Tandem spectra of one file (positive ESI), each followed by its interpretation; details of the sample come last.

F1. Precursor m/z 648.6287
strong (>30%): 264.2688 [C18H34N+]
medium (5-30%): 82.0654 [C5H8N+] 91.8900 262.2912 265.2726 282.2797 [C18H36NO+]
weak (<5%): 252.2687 [C17H34N+] 505.5821 526.1423 641.3693
Assignment: Level 3: Cer 18:1;O2/24:1 | C42H81NO3 | [M+H]+. RT = 8.0 min

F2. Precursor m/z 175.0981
strong (>30%): 82.0528 95.0605 [C5H7N2+ (loss of C4H4N2)] 134.0714 [C7H8N3+ (loss of C2H3N)] 135.0667 [C6H7N4+ (loss of C3H4)] 135.0792 [C7H9N3+•] 136.0871 [C7H10N3+ (loss of C2HN)] 137.0824 [C6H9N4+ (loss of C3H2)] 161.0824 [C8H9N4+ (loss of CH2)] 175.0981 [C9H11N4+ precursor]
medium (5-30%): 94.0526 [C5H6N2+•]
Assignment: Composition C9H11N4+; not identified further. Estimated probability 1.00. RT = 8.0 min

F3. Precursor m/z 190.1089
strong (>30%): 67.0295 [C3H3N2+] 148.0871 [C8H10N3+ (loss of CH2N2)] 149.0824 [C7H9N4+ (loss of C2H3N)] 190.1089 [C9H12N5+ precursor]
medium (5-30%): 80.0497 [C5H6N+] 107.0605 [C6H7N2+ (loss of C3H5N3)] 110.0714 [C5H8N3+ (loss of C4H4N2)] 148.9963 150.0906 [C7H10N4+•] 173.0824 [C9H9N4+ (loss of NH3)]
Assignment: Composition C9H12N5+; not identified further. Estimated probability 0.99. RT = 8.0 min

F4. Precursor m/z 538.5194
strong (>30%): 264.2690 [C18H34N+]
medium (5-30%): 252.2689 [C17H34N+] 265.2725 282.2799 [C18H36NO+]
weak (<5%): 89.0598 133.0860 170.0204 283.2838 426.1235 460.0465
Assignment: Lipid: Cer 18:1;O2/16:0 (C34H67NO3, [M+H]+). RT = 7.8 min

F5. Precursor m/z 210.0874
strong (>30%): 168.0770 [C7H10N3O2+ (loss of C2H2O)]
medium (5-30%): 110.0715 [C5H8N3+] 122.0715 [C6H8N3+ (loss of C3H4O3)] 123.0800 [C8H11O+ (loss of CHN3O2)] 124.0870 [C6H10N3+ (loss of C3H2O3)] 138.1028 [C7H12N3+ (loss of C2O3)] 150.0664 [C7H8N3O+ (loss of C2H4O2)] 163.0982 164.0820 [C8H10N3O+ (loss of CH2O2)] 165.1137
Assignment: Composition C9H12N3O3+; not identified further. Estimated probability 0.99. RT = 7.9 min

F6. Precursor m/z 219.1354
strong (>30%): 136.0872 [C7H10N3+ (loss of C3H5N3)] 137.0824 [C6H9N4+ (loss of C4H6N2)] 161.0825 [C8H9N4+ (loss of C2H6N2)] 177.1138 178.1091 [C8H12N5+ (loss of C2H3N)] 179.0929 219.1354 [C10H15N6+ precursor]
medium (5-30%): 110.0714 [C5H8N3+] 112.0871 [C5H10N3+] 202.1088 [C10H12N5+ (loss of NH3)]
Assignment: Composition C10H15N6+; not identified further. Estimated probability 0.97. RT = 8.1 min

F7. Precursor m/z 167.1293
strong (>30%): 125.0824 [C5H9N4+ (loss of C3H6)]
medium (5-30%): 59.0609 [C2H7N2+] 98.0476 109.0762 [C6H9N2+ (loss of C2H6N2)] 111.0918 [C6H11N2+ (loss of C2H4N2)] 122.0714 [C6H8N3+ (loss of C2H7N)] 124.0871 [C6H10N3+ (loss of C2H5N)] 126.0856 150.1028 [C8H12N3+ (loss of NH3)] 167.1293 [C8H15N4+ precursor]
Assignment: Composition C8H15N4+; not identified further. Estimated probability 1.00. RT = 8.1 min

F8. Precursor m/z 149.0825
strong (>30%): 67.0295 [C3H3N2+ (loss of C4H6N2)]
medium (5-30%): 108.0683 [C6H8N2+•] 122.0714 [C6H8N3+ (loss of HCN)] 149.0825 [C7H9N4+ precursor]
weak (<5%): 68.0329 68.0499 107.0605 109.0762 111.0792 140.0820
Assignment: Composition C7H9N4+; not identified further. Estimated probability 1.00. RT = 7.9 min

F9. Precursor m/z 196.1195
strong (>30%): 110.0715 [C5H8N3+ (loss of C3H6N2O)] 113.0823 [C4H9N4+ (loss of C4H5NO)] 137.0824 [C6H9N4+ (loss of C2H5NO)] 151.0981 [C7H11N4+ (loss of CH3NO)] 154.1090 [C6H12N5+ (loss of C2H2O)] 155.0929 [C6H11N4O+ (loss of C2H3N)] 178.1091 [C8H12N5+ (loss of H2O)] 179.0930 [C8H11N4O+ (loss of NH3)] 196.1196 [C8H14N5O+ precursor]
medium (5-30%): 138.1028 [C7H12N3+ (loss of CH2N2O)]
Assignment: Composition C8H14N5O+; not identified further. Estimated probability 0.98. RT = 7.9 min

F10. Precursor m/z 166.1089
strong (>30%): 124.0872 [C6H10N3+ (loss of CH2N2)] 125.0824 [C5H9N4+ (loss of C2H3N)]
medium (5-30%): 83.0242 122.0715 [C6H8N3+ (loss of CH4N2)] 148.0872 149.0825 [C7H9N4+ (loss of NH3)] 150.1029 166.1090 [C7H12N5+ precursor]
weak (<5%): 83.0606 [C4H7N2+ (loss of C3H5N3)] 109.0762 [C6H9N2+ (loss of CH3N3)]
Assignment: Composition C7H12N5+; not identified further. Estimated probability 1.00. RT = 7.8 min

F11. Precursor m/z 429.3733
strong (>30%): 165.0913 [C10H13O2+]
medium (5-30%): 57.0704 [C4H9+] 71.0860 [C5H11+] 149.0964 [C10H13O+] 163.1120 [C11H15O+] 166.0947 177.0912 [C11H13O2+] 191.1069 [C12H15O2+] 205.1226 [C13H17O2+] 429.3727 [C29H49O2+ precursor]
Assignment: Composition C29H49O2+; not identified further. Class: Prenol lipids. Estimated probability 0.99. RT = 7.9 min

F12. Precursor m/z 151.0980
strong (>30%): 110.0714 [C5H8N3+ (loss of C2H3N)] 111.0792 151.0980 [C7H11N4+ precursor]
medium (5-30%): 69.0451 [C3H5N2+ (loss of C4H6N2)] 88.0044 109.0762 [C6H9N2+ (loss of CH2N2)] 112.0507 112.0870 [C5H10N3+ (loss of C2HN)] 124.0871 [C6H10N3+ (loss of HCN)] 134.0714 [C7H8N3+ (loss of NH3)]
Assignment: Composition C7H11N4+; not identified further. Estimated probability 0.99. RT = 7.7 min

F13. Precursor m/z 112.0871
strong (>30%): 112.0870 [C5H10N3+ precursor]
medium (5-30%): 68.0499 [C4H6N+ (loss of CH4N2)] 70.0655 [C4H8N+ (loss of CH2N2)] 71.0607 [C3H7N2+ (loss of C2H3N)] 85.0762 [C4H9N2+ (loss of HCN)] 88.0044 89.0021 95.0605 [C5H7N2+ (loss of NH3)] 96.0809
weak (<5%): 98.0074
Assignment: Composition C5H10N3+; not identified further. Estimated probability 1.00. RT = 8.0 min

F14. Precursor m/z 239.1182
strong (>30%): 146.0603 [C9H8NO+ (loss of C6H7N)] 239.1182 [C15H15N2O+ precursor]
medium (5-30%): 89.0599 90.9767 105.0336 [C7H5O+] 135.1173 147.0682 [C9H9NO+•] 198.0912 [C13H12NO+ (loss of C2H3N)] 211.1234 [C14H15N2+ (loss of CO)] 225.1025 [C14H13N2O+ (loss of CH2)]
Assignment: Likely formula C15H14N2O ([M+H]+, ion C15H15N2O+). Estimated probability 0.72. RT = 8.0 min.
Structure candidates for C15H14N2O [M+H]+, most likely first: 2-anilino-2-(4-methoxyphenyl)acetonitrile, COc1ccc(C(C#N)Nc2ccccc2)cc1, p=0.06; 3-(4-aminophenyl)-N-phenylprop-2-enamide, Nc1ccc(C=CC(=O)Nc2ccccc2)cc1, p=0.05; something else, p=0.89

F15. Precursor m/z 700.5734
strong (>30%): 264.2689 [C18H34N+]
medium (5-30%): 252.2689 [C17H34N+] 265.2724 282.2795 [C18H36NO+]
weak (<5%): 82.0653
Assignment: Level 3: HexCer 18:1;O2/16:0 | C40H77NO8 | [M+H]+. RT = 7.9 min

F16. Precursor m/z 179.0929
strong (>30%): 137.0824 [C6H9N4+ (loss of C2H2O)]
medium (5-30%): 95.0605 [C5H7N2+ (loss of C3H4N2O)] 96.0557 [C4H6N3+ (loss of C4H5NO)] 97.0398 [C4H5N2O+ (loss of C4H6N2)] 110.0715 [C5H8N3+ (loss of C3H3NO)] 122.0714 [C6H8N3+ (loss of C2H3NO)] 136.0872 [C7H10N3+ (loss of HNCO)] 138.1028 161.0824 [C8H9N4+ (loss of H2O)] 179.0930 [C8H11N4O+ precursor]
Assignment: Composition C8H11N4O+; not identified further. Estimated probability 0.96. RT = 7.9 min

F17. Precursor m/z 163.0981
strong (>30%): 54.0344 [C3H4N+] 81.0450 [C4H5N2+ (loss of C4H6N2)] 82.0528 122.0714 [C6H8N3+ (loss of C2H3N)] 123.0792 [C6H9N3+•] 163.0981 [C8H11N4+ precursor]
medium (5-30%): 83.0242 121.0636 [C6H7N3+•] 124.0871 [C6H10N3+ (loss of C2HN)] 140.0820
Assignment: Composition C8H11N4+; not identified further. Estimated probability 1.00. RT = 7.9 min

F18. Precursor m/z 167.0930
strong (>30%): 125.0824 [C5H9N4+ (loss of C2H2O)]
medium (5-30%): 109.0762 [C6H9N2+ (loss of CH2N2O)] 122.0714 [C6H8N3+ (loss of CH3NO)] 124.0871 [C6H10N3+ (loss of HNCO)] 126.0856 149.0825 [C7H9N4+ (loss of H2O)] 150.1028 167.0930 [C7H11N4O+ precursor]
weak (<5%): 59.0609 [C2H7N2+] 111.0918
Assignment: Composition C7H11N4O+; not identified further. Class: Organonitrogen compounds. Estimated probability 0.98. RT = 7.7 min

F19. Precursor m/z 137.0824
strong (>30%): 55.0297 [C2H3N2+ (loss of C4H6N2)] 55.0422 56.0500 [C3H6N+ (loss of C3H3N3)] 95.0605 [C5H7N2+ (loss of CH2N2)] 96.0558 [C4H6N3+ (loss of C2H3N)] 97.0762 [C5H9N2+ (loss of CN2)] 121.0762 137.0824 [C6H9N4+ precursor]
medium (5-30%): 83.0606 [C4H7N2+ (loss of C2H2N2)] 109.0763
Assignment: Composition C6H9N4+; not identified further. Estimated probability 0.96. RT = 7.8 min

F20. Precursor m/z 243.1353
strong (>30%): 161.0824 [C8H9N4+ (loss of C4H6N2)] 202.1089 [C10H12N5+ (loss of C2H3N)] 220.1196
medium (5-30%): 95.0605 [C5H7N2+] 120.0559 [C6H6N3+] 135.1169 163.0978 [C8H11N4+ (loss of C4H4N2)] 179.0929 226.1806 243.1358 [C12H15N6+ precursor]
Assignment: Composition C12H15N6+; not identified further. This ion alone may not settle the call. Estimated probability 0.97. RT = 8.1 min

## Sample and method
Organism: Mus musculus
Mass spectrometer: Q Exactive
Preparation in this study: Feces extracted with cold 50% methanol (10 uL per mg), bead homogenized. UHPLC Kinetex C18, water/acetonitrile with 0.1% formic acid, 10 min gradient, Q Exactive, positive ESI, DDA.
Method: C18 positive mode DDA Q Exactive
Material: serum
Study: Maternal Infant Mouse Antibiotics
Keywords: antibiotics, milk
